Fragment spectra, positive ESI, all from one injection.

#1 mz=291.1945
WEAK (below 15%): m/z 83.0861 [C6H11+]; 159.1166 [C12H15+]; 233.1535 [C15H21O2+]; 245.1894 [C17H25O+]
MEDIUM (15-50%): m/z 79.0548 [C6H7+]; 81.0704 [C6H9+]; 93.0703 [C7H9+]; 95.0495 [C6H7O+]; 95.0859 [C7H11+]; 97.0652 [C6H9O+]; 99.0444 [C5H7O2+]; 99.0807 [C6H11O+]; 105.0701 [C8H9+]; 107.0858 [C8H11+]; 109.0651 [C7H9O+]; 109.1015 [C8H13+]; 119.0855 [C9H11+]; 121.1014 [C9H13+]; 123.0806; 125.0964; 131.0858 [C10H11+]; 133.1011 [C10H13+]; 135.0805 [C9H11O+]; 135.1167 [C10H15+]; 137.0959 [C9H13O+]; 145.1012 [C11H13+]; 147.1166 [C11H15+]; 149.0960 [C10H13O+]; 151.1116 [C10H15O+]; 161.0959 [C11H13O+]; 163.1114 [C11H15O+]; 175.1116 [C12H15O+]; 242.2473; 273.1843 [C18H25O2+]; 275.2043
STRONG (above 50% of base peak): m/z 291.1948 [precursor]
Interpretation: Composition C18H27O3+; not identified further. RT = 270 s

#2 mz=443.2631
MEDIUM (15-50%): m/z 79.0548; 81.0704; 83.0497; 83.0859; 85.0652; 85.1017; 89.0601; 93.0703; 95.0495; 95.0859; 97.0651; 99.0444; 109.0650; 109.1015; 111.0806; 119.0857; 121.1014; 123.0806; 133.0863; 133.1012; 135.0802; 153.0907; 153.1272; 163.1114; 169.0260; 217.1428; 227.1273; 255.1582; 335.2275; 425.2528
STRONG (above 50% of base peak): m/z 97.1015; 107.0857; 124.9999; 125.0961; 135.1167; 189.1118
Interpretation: No annotation. RT = 271 s

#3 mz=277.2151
WEAK (below 15%): m/z 79.0547 [C6H7+]; 83.0860 [C6H11+]; 85.0653 [C5H9O+]; 99.0806 [C6H11O+]; 117.0701 [C9H9+]; 123.1169 [C9H15+]; 125.0597 [C7H9O2+]; 135.0802 [C9H11O+]; 137.1323 [C10H17+]; 145.1009 [C11H13+]; 147.1165 [C11H15+]; 149.0232; 151.1115 [C10H15O+]; 172.1411; 175.1481 [C13H19+]; 176.1064
MEDIUM (15-50%): m/z 81.0704 [C6H9+]; 91.0547 [C7H7+]; 93.0703 [C7H9+]; 105.0701 [C8H9+]; 107.0858 [C8H11+]; 109.0650 [C7H9O+]; 109.1015 [C8H13+]; 119.0856 [C9H11+]; 123.0806; 125.0961; 133.1011 [C10H13+]; 135.1167 [C10H15+]; 149.1323 [C11H17+]; 177.1636 [C13H21+]; 233.1322; 235.1690 [C15H23O2+]; 277.2184 [precursor]
STRONG (above 50% of base peak): m/z 95.0859 [C7H11+]; 121.1013 [C9H13+]; 171.1378 [C10H19O2+]
Interpretation: Composition C18H29O2+; not identified further. RT = 271 s

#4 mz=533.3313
WEAK (below 15%): m/z 81.0704 [C6H9+]; 93.0703 [C7H9+]; 139.0755 [C8H11O2+]; 153.0909 [C9H13O2+]; 155.0703 [C8H11O3+]; 171.1015 [C9H15O3+]; 199.1324 [C11H19O3+]; 213.1118 [C11H17O4+]; 231.1218 [C11H19O5+]; 374.2256; 388.2397
MEDIUM (15-50%): m/z 79.0548 [C6H7+]; 104.1073; 107.0858 [C8H11+]; 111.0807 [C7H11O+]; 129.0911 [C7H13O2+]; 143.1066 [C8H15O2+]; 157.0860 [C8H13O3+]; 173.0809 [C8H13O4+]; 175.0965 [C8H15O4+]; 184.0733 [C9H12O4+•]; 217.1433 [C11H21O4+]; 227.1274 [C12H19O4+]; 245.1377 [C12H21O5+]; 345.2281 [C18H33O6+]; 355.2111 [C19H31O6+]; 359.2426 [C19H35O6+]; 369.2271 [C20H33O6+]; 387.2371 [C20H35O7+]; 497.3109 [C27H45O8+]; 515.3212 [C27H47O9+]
STRONG (above 50% of base peak): m/z 83.0861 [C6H11+]; 97.1016 [C7H13+]; 125.0962; 189.1121 [C9H17O4+]; 373.2217 [C19H33O7+]
Interpretation: C27H49O10+ fits the precursor and fragments; [M+H]+ of C27H48O10. Structure not assigned. RT = 272 s

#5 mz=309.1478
WEAK (below 15%): m/z 91.0546 [C7H7+]; 103.0545 [C8H7+]; 117.0700 [C9H9+]; 119.0493 [C8H7O+]; 121.0648 [C8H9O+]; 129.0697 [C10H9+]; 130.0413 [C9H6O+•]; 131.0492 [C9H7O+]; 131.0854 [C10H11+]; 149.0596 [C9H9O2+]; 157.0646 [C11H9O+]; 157.1008 [C12H13+]; 171.0801 [C12H11O+]; 175.0753 [C11H11O2+]; 187.0750 [C12H11O2+]; 201.0908 [C13H13O2+]; 207.0801 [C15H11O+]; 215.1063 [C14H15O2+]; 236.0786; 249.1269 [C18H17O+]
MEDIUM (15-50%): m/z 105.0701 [C8H9+]; 107.0494 [C7H7O+]; 147.0439 [C9H7O2+]; 147.0802 [C10H11O+]; 161.0595 [C10H9O2+]; 163.0746 [C10H11O2+]; 185.0959 [C13H13O+]; 229.0855 [C14H13O3+]; 235.0750 [C16H11O2+]; 255.1011 [C16H15O3+]; 267.1011 [C17H15O3+]; 277.1218 [C19H17O2+]
STRONG (above 50% of base peak): m/z 133.0647 [C9H9O+]; 137.0596 [C8H9O2+]; 162.0673 [C10H10O2+•]; 309.1477 [precursor]
Interpretation: Composition C20H21O3+; not identified further. RT = 273 s

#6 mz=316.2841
WEAK (below 15%): m/z 101.0612; 123.0805; 127.0755 [C7H11O2+]; 133.1030; 175.0989
MEDIUM (15-50%): m/z 81.0705 [C6H9+]; 85.0653 [C5H9O+]; 91.0547 [C7H7+]; 93.0713; 97.0662; 97.1026; 107.0858 [C8H11+]; 109.1027; 111.0444 [C6H7O2+]; 111.0807 [C7H11O+]; 113.0599 [C6H9O2+]; 119.0870; 121.1015 [C9H13+]; 123.1184; 125.0961; 129.0927; 135.1168 [C10H15+]; 139.1117 [C9H15O+]; 153.1272 [C10H17O+]; 163.1480 [C12H19+]; 171.1380 [C10H19O2+]; 181.1586; 183.1015; 183.1742 [C12H23O+]; 250.2528 [C17H32N+]; 281.2105; 281.2660; 283.1895
STRONG (above 50% of base peak): m/z 83.0860 [C6H11+]; 95.0859 [C7H11+]; 280.2630 [C18H34NO+]
Interpretation: Composition C18H38NO3+; not identified further. RT = 273 s

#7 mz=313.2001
WEAK (below 15%): m/z 79.0548 [C6H7+]; 97.0651 [C6H9O+]; 97.1016 [C7H13+]; 99.0809 [C6H11O+]; 111.0807 [C7H11O+]; 112.0489; 123.1168 [C9H15+]; 125.0599 [C7H9O2+]; 125.0961; 133.1011 [C10H13+]; 135.1170 [C10H15+]; 150.1359; 185.1537 [C11H21O2+]; 205.1948 [C15H25+]; 240.2322; 250.2206; 251.1997 [C16H27O2+]; 268.2633; 277.2203; 279.1996; 295.1949
MEDIUM (15-50%): m/z 81.0704 [C6H9+]; 83.0496 [C5H7O+]; 83.0860 [C6H11+]; 93.0703 [C7H9+]; 95.0859 [C7H11+]; 107.0858 [C8H11+]; 109.1015 [C8H13+]; 121.1013 [C9H13+]; 147.0651 [C6H11O4+]; 149.0596 [C9H9O2+]; 149.1324 [C11H17+]; 167.1429 [C11H19O+]
STRONG (above 50% of base peak): m/z 101.0601 [C5H9O2+]; 111.0443 [C6H7O2+]; 129.0547 [C6H9O3+]
Interpretation: Composition C17H29O5+; not identified further. RT = 275 s

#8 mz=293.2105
MEDIUM (15-50%): m/z 79.0548 [C6H7+]; 81.0704 [C6H9+]; 83.0861 [C6H11+]; 85.0653 [C5H9O+]; 91.0546 [C7H7+]; 93.0703 [C7H9+]; 95.0496 [C6H7O+]; 95.0860 [C7H11+]; 97.1016 [C7H13+]; 99.0443 [C5H7O2+]; 99.0809 [C6H11O+]; 105.0702 [C8H9+]; 107.0494 [C7H7O+]; 109.0662; 109.1015 [C8H13+]; 111.0443 [C6H7O2+]; 119.0857 [C9H11+]; 121.1013 [C9H13+]; 123.0806; 125.0962; 131.0856 [C10H11+]; 133.1011 [C10H13+]; 135.0805 [C9H11O+]; 137.0960 [C9H13O+]; 145.1011 [C11H13+]; 147.1167 [C11H15+]; 149.0960 [C10H13O+]; 149.1324 [C11H17+]; 151.1117 [C10H15O+]; 159.1167 [C12H15+]; 163.1117 [C11H15O+]; 276.2035; 277.1837; 277.2197
STRONG (above 50% of base peak): m/z 107.0858 [C8H11+]; 275.2002 [C18H27O2+]
Interpretation: Composition C18H29O3+; not identified further. Class: Fatty Acyls. RT = 276 s

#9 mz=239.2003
WEAK (below 15%): m/z 79.0549 [C6H7+]; 85.0653 [C5H9O+]; 85.1016 [C6H13+]; 89.0602; 91.0547 [C7H7+]; 95.0496 [C6H7O+]; 97.0652 [C6H9O+]; 99.0808 [C6H11O+]; 105.0702 [C8H9+]; 111.0809 [C7H11O+]; 111.1170 [C8H15+]; 125.0961; 135.1169 [C10H15+]; 137.0964 [C9H13O+]; 153.0911 [C9H13O2+]; 161.1343; 177.1634 [C13H21+]
MEDIUM (15-50%): m/z 83.0861 [C6H11+]; 93.0703 [C7H9+]; 97.1016 [C7H13+]; 105.0338; 107.0858 [C8H11+]; 119.0857 [C9H11+]; 121.1012 [C9H13+]; 123.1171 [C9H15+]; 133.1012; 147.1169; 163.0751; 200.2371; 203.1792 [C15H23+]; 212.2093; 221.1897 [C15H25O+]
STRONG (above 50% of base peak): m/z 81.0704 [C6H9+]; 95.0860 [C7H11+]; 109.1014 [C8H13+]; 211.2055 [C14H27O+]
Interpretation: Composition C15H27O2+; not identified further. RT = 277 s

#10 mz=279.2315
MEDIUM (15-50%): m/z 79.0555; 83.0861 [C6H11+]; 91.0547 [C7H7+]; 97.0652 [C6H9O+]; 97.1015 [C7H13+]; 99.0445 [C5H7O2+]; 99.0808 [C6H11O+]; 105.0703 [C8H9+]; 109.0651 [C7H9O+]; 111.0808 [C7H11O+]; 111.1171 [C8H15+]; 119.0858 [C9H11+]; 123.1169 [C9H15+]; 127.1119 [C8H15O+]; 133.0649 [C9H9O+]; 133.1012 [C10H13+]; 135.0806 [C9H11O+]; 135.1169 [C10H15+]; 137.0960 [C9H13O+]; 147.1167 [C11H15+]; 149.0233; 149.1326 [C11H17+]; 151.1116 [C10H15O+]; 163.1116 [C11H15O+]; 165.0912 [C10H13O2+]; 183.1014; 195.1042; 261.1884; 263.2003 [C17H27O2+]
STRONG (above 50% of base peak): m/z 81.0704 [C6H9+]; 93.0703 [C7H9+]; 95.0860 [C7H11+]; 107.0858 [C8H11+]; 109.1015 [C8H13+]; 121.1013 [C9H13+]; 125.0598 [C7H9O2+]
Interpretation: Composition C18H31O2+; not identified further. RT = 278 s.
Chance of each structure for C18H30O2 [M+H]+: farnesyl propionate, CCC(=O)OCC=C(C)CCC=C(C)CCC=C(C)C: 7%; 3,7,10,11-tetramethyldodeca-2,6,10-trienyl acetate, CC(=O)OCC=C(C)CCC=C(C)CCC(C)=C(C)C: 5%; 3,7,11-trimethyldodeca-1,6,10-trien-3-yl propanoate, C=CC(C)(CCC=C(C)CCC=C(C)C)OC(=O)CC: 4%; something else: 84%

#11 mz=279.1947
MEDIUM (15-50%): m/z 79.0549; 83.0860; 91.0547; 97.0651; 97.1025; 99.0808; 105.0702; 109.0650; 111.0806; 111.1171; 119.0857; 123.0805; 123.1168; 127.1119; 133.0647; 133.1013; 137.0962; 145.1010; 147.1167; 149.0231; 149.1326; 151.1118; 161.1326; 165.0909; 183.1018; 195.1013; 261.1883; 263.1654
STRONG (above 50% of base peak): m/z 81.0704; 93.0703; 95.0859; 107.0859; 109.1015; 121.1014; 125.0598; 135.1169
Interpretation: Unassigned. RT = 278 s

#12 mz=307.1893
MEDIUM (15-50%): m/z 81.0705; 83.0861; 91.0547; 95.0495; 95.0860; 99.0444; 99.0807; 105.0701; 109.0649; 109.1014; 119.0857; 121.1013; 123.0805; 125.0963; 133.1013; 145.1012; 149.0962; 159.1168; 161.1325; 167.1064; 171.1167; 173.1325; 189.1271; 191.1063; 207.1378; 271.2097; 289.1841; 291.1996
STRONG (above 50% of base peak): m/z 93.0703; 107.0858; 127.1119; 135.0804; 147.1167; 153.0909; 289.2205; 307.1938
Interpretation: No annotation. RT = 279 s

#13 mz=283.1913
MEDIUM (15-50%): m/z 79.0549 [C6H7+]; 83.0497 [C5H7O+]; 83.0861 [C6H11+]; 85.0652 [C5H9O+]; 93.0703 [C7H9+]; 95.0495 [C6H7O+]; 97.0653 [C6H9O+]; 97.1026; 99.0444 [C5H7O2+]; 99.0810 [C6H11O+]; 107.0495 [C7H7O+]; 107.0858 [C8H11+]; 109.1014 [C8H13+]; 111.0806 [C7H11O+]; 119.0857 [C9H11+]; 121.1013 [C9H13+]; 123.0807; 123.1171 [C9H15+]; 133.1013 [C10H13+]; 137.0963 [C9H13O+]; 137.1324 [C10H17+]; 147.0668; 149.0963 [C10H13O+]; 153.0912 [C9H13O2+]; 167.1066 [C10H15O2+]; 240.2319; 247.1685 [C16H23O2+]; 265.1839
STRONG (above 50% of base peak): m/z 81.0704 [C6H9+]; 95.0860 [C7H11+]; 101.0601 [C5H9O2+]; 111.0443 [C6H7O2+]; 113.0600 [C6H9O2+]; 129.0547 [C6H9O3+]; 135.1168 [C10H15+]; 153.1272 [C10H17O+]
Interpretation: Composition C16H27O4+; not identified further. RT = 281 s

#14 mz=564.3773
WEAK (below 15%): m/z 79.0548 [C6H7+]; 81.0704 [C6H9+]; 93.0704 [C7H9+]; 95.0506; 95.0860 [C7H11+]; 99.0444 [C5H7O2+]; 109.1027; 111.0806 [C7H11O+]; 121.1012 [C9H13+]; 126.0995; 135.0805 [C9H11O+]; 153.0909 [C9H13O2+]; 190.1182; 199.1353; 228.1348; 267.1960 [C16H27O3+]; 360.2458; 370.2295; 512.3321; 530.3408
MEDIUM (15-50%): m/z 83.0861 [C6H11+]; 107.0859 [C8H11+]; 143.1066 [C8H15O2+]; 171.1015 [C9H15O3+]; 217.1430 [C11H21O4+]; 227.1277 [C12H19O4+]; 245.1376 [C12H21O5+]; 359.2427 [C19H35O6+]; 369.2269; 388.2407; 511.3272 [C28H47O8+]; 529.3378 [C28H49O9+]
STRONG (above 50% of base peak): m/z 97.1017 [C7H13+]; 125.0963; 189.1121 [C9H17O4+]; 387.2375 [C20H35O7+]
Interpretation: Likely formula C28H50O10 ([M+NH4]+, ion C28H54NO10+). RT = 284 s

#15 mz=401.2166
WEAK (below 15%): m/z 79.0548 [C6H7+]; 83.0497 [C5H7O+]; 95.0496 [C6H7O+]; 99.0445 [C5H7O2+]; 109.1014 [C8H13+]; 119.0857 [C9H11+]; 121.1011 [C9H13+]; 123.0807; 133.1012 [C10H13+]; 135.0804 [C9H11O+]; 139.0757 [C8H11O2+]; 153.0908 [C9H13O2+]; 171.1035; 202.1158; 345.2461; 383.2093
MEDIUM (15-50%): m/z 81.0705 [C6H9+]; 93.0703 [C7H9+]; 95.0859 [C7H11+]; 97.1015 [C7H13+]; 101.0601 [C5H9O2+]; 107.0859 [C8H11+]; 111.0807 [C7H11O+]; 147.0651 [C6H11O4+]; 157.0878; 175.0967 [C8H15O4+]; 183.1015 [C10H15O3+]; 189.1119 [C9H17O4+]; 213.1117 [C11H17O4+]; 227.1272 [C12H19O4+]; 401.2180 [precursor]
STRONG (above 50% of base peak): m/z 83.0861 [C6H11+]; 111.0443 [C6H7O2+]; 125.0961; 129.0547 [C6H9O3+]; 201.1120 [C10H17O4+]
Interpretation: Composition C20H33O8+; not identified further. RT = 285 s

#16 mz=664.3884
WEAK (below 15%): m/z 79.0555; 81.0704 [C6H9+]; 83.0496 [C5H7O+]; 83.0860 [C6H11+]; 89.0602 [C4H9O2+]; 91.0546 [C7H7+]; 93.0703 [C7H9+]; 95.0857 [C7H11+]; 105.0702 [C8H9+]; 109.0649 [C7H9O+]; 111.0805 [C7H11O+]; 149.0961 [C10H13O+]; 153.0909 [C9H13O2+]; 171.1025 [C9H15O3+]; 179.1066 [C11H15O2+]; 230.2509; 611.3392; 629.3483
MEDIUM (15-50%): m/z 97.1015 [C7H13+]; 107.0858 [C8H11+]; 109.1014 [C8H13+]; 133.1011 [C10H13+]; 151.1117 [C10H15O+]; 184.0731 [C9H12O4+•]; 189.1120 [C9H17O4+]; 215.1273 [C11H19O4+]; 228.1314; 245.1419 [C15H19NO2+•]; 253.1423 [C14H21O4+]; 397.2286; 415.2326 [C21H35O8+]; 423.2387; 441.2485 [C23H37O8+]; 459.2592 [C23H39O9+]
STRONG (above 50% of base peak): m/z 125.0962; 227.1273 [C12H19O4+]
Interpretation: Composition C32H58NO13+; not identified further. RT = 285 s

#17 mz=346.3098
WEAK (below 15%): m/z 81.0704 [C6H9+]; 83.0860 [C6H11+]; 92.0580; 93.0703 [C7H9+]; 95.0860 [C7H11+]; 97.0650; 97.1014 [C7H13+]; 99.0441; 107.0858 [C8H11+]; 109.1014 [C8H13+]; 111.0807 [C7H11O+]; 118.0864; 120.0890; 121.1011 [C9H13+]; 125.0962; 127.1118 [C8H15O+]; 129.0911; 133.1013 [C10H13+]; 135.1169 [C10H15+]; 139.0751; 139.1116; 153.1273; 155.1064; 157.0857; 175.0965; 176.0996; 189.1120; 203.1064; 226.2155 [C14H28NO+]; 251.1998; 255.2508; 256.2630 [C16H34NO+]
MEDIUM (15-50%): m/z 91.0547 [C7H7+]; 119.0856 [C9H11+]; 254.2475 [C16H32NO+]
STRONG (above 50% of base peak): m/z 346.3099 [precursor]
Interpretation: Composition C23H40NO+; not identified further. RT = 286 s

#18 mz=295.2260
WEAK (below 15%): m/z 79.0548 [C6H7+]; 81.0704 [C6H9+]; 83.0497 [C5H7O+]; 83.0861; 91.0546; 93.0703 [C7H9+]; 95.0859 [C7H11+]; 97.0653; 97.1015 [C7H13+]; 99.0808 [C6H11O+]; 105.0703 [C8H9+]; 107.0859 [C8H11+]; 109.0650; 109.1014 [C8H13+]; 111.0807; 119.0856 [C9H11+]; 121.1013 [C9H13+]; 123.0806; 123.1169; 125.0962; 133.1010 [C10H13+]; 135.1168 [C10H15+]; 137.0960; 145.1013; 149.0961; 149.1326; 151.0753; 151.1116 [C10H15O+]; 161.1323; 163.1116 [C11H15O+]; 167.1067; 277.1842; 277.2203; 279.1996; 279.2357
STRONG (above 50% of base peak): m/z 133.0648 [C9H9O+]
Interpretation: Likely formula C18H30O3 ([M+H]+, ion C18H31O3+). RT = 287 s

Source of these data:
Source given for the study: environmental samples
Instrument: Q-Exactive
Preparation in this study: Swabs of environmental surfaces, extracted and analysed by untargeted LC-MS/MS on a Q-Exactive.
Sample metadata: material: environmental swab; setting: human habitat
Study: MS Human Habitat Group 2
